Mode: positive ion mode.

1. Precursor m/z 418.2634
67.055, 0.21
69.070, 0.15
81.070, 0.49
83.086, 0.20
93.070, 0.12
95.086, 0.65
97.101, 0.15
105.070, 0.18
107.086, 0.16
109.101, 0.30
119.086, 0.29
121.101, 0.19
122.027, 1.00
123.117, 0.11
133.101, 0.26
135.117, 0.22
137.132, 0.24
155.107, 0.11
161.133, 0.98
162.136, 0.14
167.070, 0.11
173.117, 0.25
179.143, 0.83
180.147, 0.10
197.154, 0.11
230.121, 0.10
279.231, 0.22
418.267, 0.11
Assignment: Ion C21H40NO5S+, likely [M+H]+ of C21H39NO5S; structure open. Elutes at 236 s.
Peaks: 67.055 C5H7+; 69.070 C5H9+; 81.070 C6H9+; 83.086 C6H11+; 93.070 C7H9+; 95.086 C7H11+; 97.101 C7H13+; 105.070 C8H9+; 107.086 C8H11+; 109.101 C8H13+; 119.086 C9H11+; 121.101 C9H13+; 122.027 C3H8NO2S+; 123.117 C9H15+; 133.101 C10H13+; 135.117 C10H15+; 137.132 C10H17+; 155.107 C9H15O2+; 161.133 C12H17+; 167.070 C9H11O3+; 173.117 C9H17O3+; 179.143 C12H19O+; 197.154 C12H21O2+; 230.121 C11H20NO2S+; 279.231 C18H31O2+

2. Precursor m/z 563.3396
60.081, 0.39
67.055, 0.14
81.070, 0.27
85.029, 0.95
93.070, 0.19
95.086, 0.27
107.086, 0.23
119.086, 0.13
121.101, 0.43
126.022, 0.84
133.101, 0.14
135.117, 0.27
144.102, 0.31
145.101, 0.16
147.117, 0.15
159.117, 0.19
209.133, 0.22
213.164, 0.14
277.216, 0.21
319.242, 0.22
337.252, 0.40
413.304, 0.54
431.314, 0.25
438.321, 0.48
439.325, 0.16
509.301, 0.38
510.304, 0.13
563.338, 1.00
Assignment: Ion C27H51N2O8S+, likely [M+H]+ of C27H50N2O8S; structure open. Elutes at 237 s.
Structure candidates for C27H50N2O8S [M+H]+, most likely first: C[N+](C)(C)CC(CC(=O)[O-])OC(=O)CCCCCCCC=CCCCCCCCC(=O)NCCS(=O)(=O)O (in silico) (0.19); other (0.81)
Peaks: 60.081 C3H10N+; 67.055 C5H7+; 81.070 C6H9+; 85.029 C4H5O2+; 93.070 C7H9+; 95.086 C7H11+; 107.086 C8H11+; 119.086 C9H11+; 121.101 C9H13+; 126.022 C2H8NO3S+; 133.101 C10H13+; 135.117 C10H15+; 144.102 C7H14NO2+; 145.101 C11H13+; 147.117 C11H15+; 159.117 C12H15+; 213.164 C16H21+; 277.216 C18H29O2+; 431.314 C22H43N2O6+; 438.321 C25H44NO5+; 563.338 C27H51N2O8S+ (precursor)

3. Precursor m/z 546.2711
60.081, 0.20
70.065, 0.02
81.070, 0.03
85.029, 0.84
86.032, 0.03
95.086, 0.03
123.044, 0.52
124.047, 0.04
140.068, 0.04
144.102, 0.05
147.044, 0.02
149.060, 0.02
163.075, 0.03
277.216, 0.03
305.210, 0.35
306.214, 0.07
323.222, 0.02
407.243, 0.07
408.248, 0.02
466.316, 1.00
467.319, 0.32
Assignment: Ion C26H44NO9S+, likely [M+H]+ of C26H43NO9S; structure open. Elutes at 246 s.
Structure candidates for C26H43NO9S [M+H]+, most likely first: C[N+](C)(C)CC(CC(=O)[O-])OC(=O)CCCCCCCCCCCCc1cc(O)cc(OS(=O)(=O)O)c1 (in silico) (0.22); other (0.78)
Peaks: 60.081 C3H10N+; 85.029 C4H5O2+; 123.044 C7H7O2+; 144.102 C7H14NO2+; 305.210 C19H29O3+; 407.243 C23H35O6+; 466.316 C26H44NO6+ (loss of SO3)

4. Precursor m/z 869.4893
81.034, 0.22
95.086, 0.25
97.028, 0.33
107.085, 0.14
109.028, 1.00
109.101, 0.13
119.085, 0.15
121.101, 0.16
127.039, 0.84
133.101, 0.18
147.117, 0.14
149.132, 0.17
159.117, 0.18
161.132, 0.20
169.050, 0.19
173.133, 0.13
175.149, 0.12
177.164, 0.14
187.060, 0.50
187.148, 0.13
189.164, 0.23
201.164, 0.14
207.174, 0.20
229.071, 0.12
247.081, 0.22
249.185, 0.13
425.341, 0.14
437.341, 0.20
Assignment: The ion is C45H73O16+. Elutes at 251 s.
Peaks: 81.034 C5H5O+; 95.086 C7H11+; 97.028 C5H5O2+; 107.085 C8H11+; 109.028 C6H5O2+; 109.101 C8H13+; 119.085 C9H11+; 121.101 C9H13+; 127.039 C6H7O3+; 133.101 C10H13+; 147.117 C11H15+; 149.132 C11H17+; 159.117 C12H15+; 161.132 C12H17+; 169.050 C8H9O4+; 173.133 C13H17+; 175.149 C13H19+; 177.164 C13H21+; 187.060 C8H11O5+; 187.148 C14H19+; 189.164 C14H21+; 201.164 C15H21+; 207.174 C14H23O+; 229.071 C10H13O6+; 247.081 C10H15O7+; 249.185 C16H25O2+; 425.341 C29H45O2+; 437.341 C30H45O2+

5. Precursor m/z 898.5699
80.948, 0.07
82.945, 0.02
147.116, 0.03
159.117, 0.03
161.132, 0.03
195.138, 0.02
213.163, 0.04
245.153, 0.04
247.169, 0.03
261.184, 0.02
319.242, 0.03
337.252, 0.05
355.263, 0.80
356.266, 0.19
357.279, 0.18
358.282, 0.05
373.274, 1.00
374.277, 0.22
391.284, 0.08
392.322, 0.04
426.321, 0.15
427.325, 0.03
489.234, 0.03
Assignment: No confident match or formula. Elutes at 257 s.

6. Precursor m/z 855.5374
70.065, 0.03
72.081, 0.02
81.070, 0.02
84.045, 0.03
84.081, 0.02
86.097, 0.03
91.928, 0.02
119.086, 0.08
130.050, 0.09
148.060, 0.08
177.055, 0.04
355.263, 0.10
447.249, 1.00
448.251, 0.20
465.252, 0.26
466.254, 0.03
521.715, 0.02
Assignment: The ion is C48H80KO10+. Another ion of the same compound would help confirm this. Elutes at 259 s.
Peaks: 119.086 C9H11+; 447.249 C24H40KO5+

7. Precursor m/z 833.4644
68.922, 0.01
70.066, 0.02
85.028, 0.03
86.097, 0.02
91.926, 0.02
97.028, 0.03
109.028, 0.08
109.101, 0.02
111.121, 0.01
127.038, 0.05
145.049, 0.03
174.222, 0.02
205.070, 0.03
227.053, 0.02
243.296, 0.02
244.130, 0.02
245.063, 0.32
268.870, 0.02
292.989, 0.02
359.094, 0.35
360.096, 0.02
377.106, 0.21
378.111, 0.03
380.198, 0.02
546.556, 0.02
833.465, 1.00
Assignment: Ion C43H70NaO14+, likely [M+Na]+ of C43H70O14; structure open. Class: Prenol lipids. Elutes at 263 s.
Peaks: 85.028 C4H5O2+; 97.028 C5H5O2+; 109.028 C6H5O2+; 109.101 C8H13+; 127.038 C6H7O3+; 145.049 C6H9O4+; 205.070 C8H13O6+; 227.053 C8H12NaO6+; 245.063 C8H14NaO7+; 292.989 C10H6NaO9+; 359.094 C13H20NaO10+; 833.465 C43H70NaO14+ (precursor)

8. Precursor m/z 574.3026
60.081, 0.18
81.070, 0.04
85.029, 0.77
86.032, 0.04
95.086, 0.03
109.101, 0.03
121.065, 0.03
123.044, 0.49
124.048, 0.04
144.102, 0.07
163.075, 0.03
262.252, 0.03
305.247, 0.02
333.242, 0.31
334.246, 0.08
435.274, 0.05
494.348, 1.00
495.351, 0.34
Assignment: Ion C28H48NO9S+, likely [M+H]+ of C28H47NO9S; structure open. Elutes at 271 s.
Structure candidates for C28H47NO9S [M+H]+, most likely first: C[N+](C)(C)CC(CC(=O)[O-])OC(=O)CCCCCCCCCCCCCCc1cc(O)cc(OS(=O)(=O)O)c1 (in silico) (0.22); other (0.78)
Peaks: 60.081 C3H10N+; 85.029 C4H5O2+; 123.044 C7H7O2+; 144.102 C7H14NO2+; 333.242 C21H33O3+; 494.348 C28H48NO6+ (loss of SO3)

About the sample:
Organism or sample type: Mus musculus
Mass spectrometer: Q Exactive
Preparation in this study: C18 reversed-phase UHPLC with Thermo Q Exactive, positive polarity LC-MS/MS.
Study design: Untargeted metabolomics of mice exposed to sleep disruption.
Strain: C57BL/6N
Treatment: sleep disruption (group not specified)
Method: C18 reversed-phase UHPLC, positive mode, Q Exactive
Project: ONR MouseStudy
Tags: Sleep disruption
Repository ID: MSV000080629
